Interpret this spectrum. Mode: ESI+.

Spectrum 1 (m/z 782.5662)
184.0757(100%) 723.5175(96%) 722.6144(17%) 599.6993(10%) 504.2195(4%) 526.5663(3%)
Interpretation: Lipid PC 36:4 (C44H80NO8P, [M+H]+); chains and positions are not fixed. Estimated probability 0.98. It comes off at 18.8 min.
Assigned peaks: m/z 184.0757 C12H10NO+; m/z 723.5175 C41H74NO7P+•

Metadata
Organism or sample type: Homo sapiens
Study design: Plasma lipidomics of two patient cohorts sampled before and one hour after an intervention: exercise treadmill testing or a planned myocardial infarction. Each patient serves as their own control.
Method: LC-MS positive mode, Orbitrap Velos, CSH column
Extract: modified Folch chloroform/methanol
Material: plasma
Title: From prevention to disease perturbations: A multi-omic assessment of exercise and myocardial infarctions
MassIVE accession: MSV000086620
